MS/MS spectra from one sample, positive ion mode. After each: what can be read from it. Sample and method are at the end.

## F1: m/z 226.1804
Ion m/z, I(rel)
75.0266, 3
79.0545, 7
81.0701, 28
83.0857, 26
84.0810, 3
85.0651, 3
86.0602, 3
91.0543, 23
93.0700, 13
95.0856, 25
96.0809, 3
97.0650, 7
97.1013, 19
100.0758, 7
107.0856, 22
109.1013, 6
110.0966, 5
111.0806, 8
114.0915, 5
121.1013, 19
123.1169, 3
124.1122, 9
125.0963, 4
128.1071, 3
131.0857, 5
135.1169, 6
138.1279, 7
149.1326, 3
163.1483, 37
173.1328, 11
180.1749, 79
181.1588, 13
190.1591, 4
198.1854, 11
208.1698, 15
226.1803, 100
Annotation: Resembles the [M+H-H2O]+ spectrum of Brassylic acid (O=C(O)CCCCCCCCCCCC(=O)O, m/z 227.1642); the precursor differs by +HN -O. (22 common, 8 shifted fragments) That gives C13H24NO2+. Likely change: O replaced by NH (such as acid to amide). The link is tentative. Eluted at 9.1 min.
Annotated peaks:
  79.0545 = C6H7+
  81.0701 = C6H9+
  83.0857 = C6H11+
  84.0810 = C5H10N+
  85.0651 = C5H9O+
  91.0543 = C7H7+
  93.0700 = C7H9+
  95.0856 = C7H11+
  96.0809 = C6H10N+
  97.0650 = C6H9O+
  97.1013 = C7H13+
  100.0758 = C5H10NO+
  107.0856 = C8H11+
  109.1013 = C8H13+
  110.0966 = C7H12N+
  111.0806 = C7H11O+
  114.0915 = C6H12NO+
  121.1013 = C9H13+
  123.1169 = C9H15+
  124.1122 = C8H14N+
  125.0963 = C8H13O+
  128.1071 = C7H14NO+ loss of C6H10O
  131.0857 = C10H11+ loss of C3H13NO2
  135.1169 = C10H15+ loss of C3H9NO2
  138.1279 = C9H16N+ loss of C4H8O2
  149.1326 = C11H17+ loss of C2H7NO2
  163.1483 = C12H19+ loss of CH5NO2
  173.1328 = C13H17+ loss of 2 H2O + NH3
  180.1749 = C12H22N+ loss of CH2O2
  181.1588 = C12H21O+ loss of CH3NO
  190.1591 = C13H20N+ loss of 2 H2O
  208.1698 = C13H22NO+ loss of H2O
  226.1803 = precursor

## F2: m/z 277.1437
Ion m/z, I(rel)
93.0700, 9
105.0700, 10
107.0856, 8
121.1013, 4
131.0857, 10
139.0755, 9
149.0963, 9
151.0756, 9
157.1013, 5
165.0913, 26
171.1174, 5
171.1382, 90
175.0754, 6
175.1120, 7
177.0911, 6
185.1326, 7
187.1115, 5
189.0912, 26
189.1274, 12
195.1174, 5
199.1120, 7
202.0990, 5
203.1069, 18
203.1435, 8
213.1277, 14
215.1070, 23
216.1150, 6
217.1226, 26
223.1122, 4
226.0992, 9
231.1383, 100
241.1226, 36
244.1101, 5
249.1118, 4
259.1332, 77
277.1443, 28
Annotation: Composition C16H21O4+; not identified further. Confidence 1.00. Eluted at 9.2 min.
Annotated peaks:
  93.0700 = C7H9+
  105.0700 = C8H9+
  107.0856 = C8H11+
  121.1013 = C9H13+
  131.0857 = C10H11+
  139.0755 = C8H11O2+
  149.0963 = C10H13O+
  151.0756 = C9H11O2+
  157.1013 = C12H13+
  165.0913 = C10H13O2+
  171.1174 = C13H15+
  175.0754 = C11H11O2+
  175.1120 = C12H15O+
  177.0911 = C11H13O2+
  185.1326 = C14H17+ loss of C2H4O4
  187.1115 = C13H15O+ loss of C3H6O3
  189.0912 = C12H13O2+ loss of C4H8O2
  189.1274 = C13H17O+ loss of C3H4O3
  195.1174 = C15H15+ loss of CH6O4
  199.1120 = C14H15O+ loss of C2H6O3
  203.1069 = C13H15O2+ loss of C3H6O2
  203.1435 = C14H19O+ loss of C2H2O3
  213.1277 = C15H17O+ loss of CH2O2 + H2O
  215.1070 = C14H15O2+ loss of C2H6O2
  217.1226 = C14H17O2+ loss of C2H4O2
  223.1122 = C16H15O+ loss of 3 H2O
  231.1383 = C15H19O2+ loss of CH2O2
  241.1226 = C16H17O2+ loss of 2 H2O
  249.1118 = C14H17O4+ loss of C2H4
  259.1332 = C16H19O3+ loss of H2O
  277.1443 = precursor

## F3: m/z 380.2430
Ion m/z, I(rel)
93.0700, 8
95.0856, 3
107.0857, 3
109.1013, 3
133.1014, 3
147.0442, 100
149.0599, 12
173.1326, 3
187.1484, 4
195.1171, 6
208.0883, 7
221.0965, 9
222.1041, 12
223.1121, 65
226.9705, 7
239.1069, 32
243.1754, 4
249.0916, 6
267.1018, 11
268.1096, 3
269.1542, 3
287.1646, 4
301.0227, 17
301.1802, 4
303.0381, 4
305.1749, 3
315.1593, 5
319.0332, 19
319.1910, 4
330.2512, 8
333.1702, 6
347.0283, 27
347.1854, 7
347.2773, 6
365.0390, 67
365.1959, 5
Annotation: No confident match or formula. Eluted at 9.2 min.

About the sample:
Source given for the study: environmental samples
MS platform: Q Exactive
Study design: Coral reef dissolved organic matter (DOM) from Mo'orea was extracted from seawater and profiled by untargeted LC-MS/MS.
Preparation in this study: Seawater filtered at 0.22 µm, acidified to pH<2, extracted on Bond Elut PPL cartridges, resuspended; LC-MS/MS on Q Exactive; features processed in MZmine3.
Setting: coral reef, Mo'orea
Material: seawater DOM (PPL extract)
Method: Q Exactive LC-MS/MS, PPL extract
Study: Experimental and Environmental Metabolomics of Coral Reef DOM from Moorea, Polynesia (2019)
